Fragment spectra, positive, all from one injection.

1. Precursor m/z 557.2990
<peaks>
> 447.346	0.03
> 331.285	0.01
> 313.273	1.00 "C19H37O3+"
> 257.247	0.06 "C16H33O2+"
> 239.237	0.24 "C16H31O+"
> 221.227	0.03
> 191.001	0.01
> 151.148	0.01
> 137.133	0.04
> 123.117	0.07 "C9H15+"
> 111.117	0.03
> 109.101	0.15 "C8H13+"
> 97.101	0.08 "C7H13+"
> 95.086	0.20 "C7H11+"
> 85.101	0.12 "C6H13+"
> 83.086	0.12 "C6H11+"
> 81.070	0.14 "C6H9+"
</peaks>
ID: Ion C25H49O11S+, likely [M+H]+ of C25H48O11S; structure open. Class: Glycerolipids. RT = 10.6 min

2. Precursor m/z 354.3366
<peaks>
> 336.325	0.23
> 319.300	0.61 "C22H39O+"
> 301.288	0.34
> 193.159	0.15
> 175.148	0.19
> 161.132	0.19
> 149.132	0.20 "C11H17+"
> 147.117	0.24
> 135.117	0.24 "C10H15+"
> 133.101	0.21
> 125.133	0.21 "C9H17+"
> 123.117	0.30 "C9H15+"
> 121.101	0.29
> 119.086	0.18
> 111.117	0.53 "C8H15+"
> 109.101	0.54 "C8H13+"
> 107.086	0.16 "C8H11+"
> 97.101	1.00 "C7H13+"
> 95.086	0.86 "C7H11+"
> 93.070	0.17 "C7H9+"
> 83.086	0.95 "C6H11+"
> 81.070	0.83 "C6H9+"
</peaks>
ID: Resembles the [M+H]+ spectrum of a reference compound (NCCCCCCCCCCCCCCCC(=O)C1CCCCC1, m/z 338.3417); the precursor differs by +O. That gives C22H43NO2 ([M+H]+). The formula is firmer than the structure. RT = 11.3 min

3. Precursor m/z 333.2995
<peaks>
> 173.132	0.03
> 151.096	0.55 "C6H15O4+"
> 145.101	0.04
> 133.101	0.03
> 133.086	0.23
> 131.086	0.03
> 122.978	0.10
> 119.085	0.06
> 117.069	0.03
> 113.132	0.03 "C8H17+"
> 107.085	0.03
> 107.070	0.03 "C4H11O3+"
> 105.070	0.06
> 104.968	0.13
> 99.117	0.03 "C7H15+"
> 97.064	0.02
> 95.086	0.03
> 93.070	0.02
> 91.054	0.03
> 89.060	1.00
> 85.101	0.72 "C6H13+"
> 81.070	0.03
</peaks>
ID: Level 3: related to the [M+H]+ ion of Triethylene Glycol Monododecyl Ether, CCCCCCCCCCCCOCCOCCOCCO, with +CH2 (+14.0157 Da). Ion C19H41O4+, neutral C19H40O4. The formula is firmer than the structure. RT = 10.9 min

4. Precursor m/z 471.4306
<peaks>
> 471.431	1.00 "C31H55N2O+ (precursor)"
> 403.368	0.18 "C26H47N2O+"
> 401.352	0.01
> 335.305	0.04 "C21H39N2O+"
> 318.278	0.03 "C21H36NO+"
> 199.181	0.05 "C11H23N2O+"
> 197.165	0.02 "C11H21N2O+"
> 149.133	0.04 "C11H17+"
> 143.118	0.05 "C7H15N2O+"
> 137.132	0.01
> 135.117	0.03 "C10H15+"
> 131.118	0.42 "C6H15N2O+"
> 123.117	0.03 "C9H15+"
> 121.101	0.03
> 114.091	0.49 "C6H12NO+"
> 109.101	0.04 "C8H13+"
> 107.086	0.02 "C8H11+"
> 95.086	0.05 "C7H11+"
> 93.070	0.02 "C7H9+"
> 84.081	0.04 "C5H10N+"
> 81.070	0.07 "C6H9+"
> 79.055	0.01
</peaks>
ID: Ion C31H55N2O+, likely [M+H]+ of C31H54N2O; structure open. Class: Prenol lipids. RT = 10.5 min.
Structure candidates for C31H54N2O [M+H]+, most likely first: CC(=O)NCCCCN(CC=C(C)C)CC=C(C)CCC=C(C)CCC=C(C)CCC=C(C)C (in silico), p=10%; other, p=90%

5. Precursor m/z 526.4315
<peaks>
> 509.407	0.12 "C27H57O8+"
> 465.384	0.02
> 447.348	0.03
> 327.201	0.13 "C14H31O8+"
> 315.289	0.02
> 283.175	0.02
> 271.262	0.03
> 268.144	0.02
> 185.154	0.02
> 178.063	0.01
> 177.112	0.17
> 133.086	0.57
> 117.091	0.07 "C6H13O2+"
> 111.117	0.02
> 103.977	0.02
> 99.117	0.02
> 97.101	0.02
> 89.060	1.00
> 87.044	0.03
> 85.101	0.14 "C6H13+"
> 83.085	0.03
</peaks>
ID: Ion C27H60NO8+, likely [M+NH4]+ of C27H56O8; structure open. Class: Organooxygen compounds. RT = 11.1 min.
Structure candidates for C27H56O8 [M+NH4]+, most likely first: CCCCCCCCCCCCCOCCOCCOCCOCCOCCOCCOCCO, p=19%; CCCCCCCCCCCC(C)OCCOCCOCCOCCOCCOCCOCCO (in silico), p=10%; other, p=71%

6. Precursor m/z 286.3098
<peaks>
> 286.310	0.32 "C18H40NO+ (precursor)"
> 268.300	1.00 "C18H38N+"
> 150.091	0.55
> 122.096	0.01
> 111.116	0.01
> 97.101	0.05 "C7H13+"
> 83.086	0.05 "C6H11+"
</peaks>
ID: Ion C18H40NO+, likely [M+H]+ of C18H39NO; structure open. RT = 10.5 min

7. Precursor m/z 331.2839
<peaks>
> 313.273	1.00 "C19H37O3+"
> 299.199	0.14
> 271.169	0.32
> 259.133	0.14
> 239.237	0.20 "C16H31O+"
> 159.117	0.16 "C12H15+"
> 149.060	0.90
> 145.102	0.20
> 131.086	0.17 "C10H11+"
> 123.117	0.20 "C9H15+"
> 121.101	0.16
> 119.086	0.19 "C9H11+"
> 109.101	0.54 "C8H13+"
> 107.086	0.16 "C8H11+"
> 97.101	0.23 "C7H13+"
> 95.086	0.99 "C7H11+"
> 93.070	0.22 "C7H9+"
> 91.054	0.15 "C7H7+"
> 85.101	0.49 "C6H13+"
> 83.086	0.34 "C6H11+"
> 81.070	0.57 "C6H9+"
> 79.054	0.18 "C6H7+"
</peaks>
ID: Ion C19H39O4+, likely [M+H]+ of C19H38O4; structure open. RT = 10.5 min

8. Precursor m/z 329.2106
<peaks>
> 329.210	1.00 "C21H29O3+ (precursor)"
> 209.096	0.34
> 187.112	0.41 "C13H15O+"
> 169.101	0.29 "C13H13+"
> 161.096	0.53 "C11H13O+"
> 149.096	0.63 "C10H13O+"
> 147.081	0.36 "C10H11O+"
> 145.101	0.32
> 135.081	0.29 "C9H11O+"
> 133.065	0.31 "C9H9O+"
> 131.085	0.64 "C10H11+"
> 121.101	0.54
> 119.085	0.47 "C9H11+"
> 117.070	0.43 "C9H9+"
> 109.065	0.36
> 107.086	0.59 "C8H11+"
> 105.070	0.59 "C8H9+"
> 95.085	0.35 "C7H11+"
> 93.070	0.58 "C7H9+"
> 91.054	0.74 "C7H7+"
> 81.070	0.94 "C6H9+"
> 79.054	0.65 "C6H7+"
</peaks>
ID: Level 3: related to the [M+H]+ ion of 9-hydroxy-1,4a-dimethyl-7-propan-2-yl-2,3,4,9,10,10a-hexahydrophenanthrene-1-carboxylic acid, CC(C)c1ccc2c(c1)C(O)CC1C(C)(C(=O)O)CCCC21C, with +C (+12.0000 Da). That gives C21H28O3 ([M+H]+). The formula is firmer than the structure. RT = 10.3 min

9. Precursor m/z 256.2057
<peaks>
> 256.206	1.00 "C18H26N+ (precursor)"
> 228.175	0.05 "C16H22N+"
> 214.159	0.07 "C15H20N+"
> 200.143	0.09 "C14H18N+"
> 198.127	0.04 "C14H16N+"
> 186.128	0.06 "C13H16N+"
> 184.111	0.05 "C13H14N+"
> 172.112	0.05 "C12H14N+"
> 163.148	0.33 "C12H19+"
> 158.097	0.03 "C11H12N+"
> 148.112	0.04 "C10H14N+"
> 144.081	0.03 "C10H10N+"
> 135.117	0.05 "C10H15+"
> 121.101	0.29
> 120.081	0.10 "C8H10N+"
> 107.086	0.25 "C8H11+"
> 106.065	0.53 "C7H8N+"
> 95.085	0.03 "C7H11+"
> 94.065	0.02 "C6H8N+"
> 93.070	0.19 "C7H9+"
> 81.070	0.03 "C6H9+"
> 79.054	0.07 "C6H7+"
</peaks>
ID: Ion formula C18H26N+; adduct and structure open. RT = 11.2 min

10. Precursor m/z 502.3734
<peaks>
> 485.347	0.06 "C27H49O7+"
> 359.206	0.11 "C18H31O7+"
> 313.273	1.00 "C19H37O3+"
> 291.232	0.09
> 247.205	0.04
> 239.237	0.02
> 209.118	0.03
> 177.113	0.04
> 165.091	0.09 "C10H13O2+"
> 149.096	0.02
> 147.080	0.03
> 133.086	0.16
> 123.117	0.02
> 121.065	0.13 "C8H9O+"
> 109.101	0.04 "C8H13+"
> 97.101	0.02
> 95.086	0.05 "C7H11+"
> 93.070	0.02
> 89.060	0.24
> 85.101	0.11 "C6H13+"
> 83.086	0.04
> 81.070	0.03
</peaks>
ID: Ion formula C27H52NO7+; adduct and structure open. RT = 10.7 min

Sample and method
Source given for the study: environmental samples
Instrument: Q Exactive
Preparation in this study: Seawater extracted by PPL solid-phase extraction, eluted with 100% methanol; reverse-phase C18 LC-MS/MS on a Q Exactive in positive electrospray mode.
Material: seawater dissolved organic matter
Method: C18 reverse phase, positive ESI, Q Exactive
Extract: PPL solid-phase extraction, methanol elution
Latitude and longitude as deposited: 34.85 N, 121.58 W
Project: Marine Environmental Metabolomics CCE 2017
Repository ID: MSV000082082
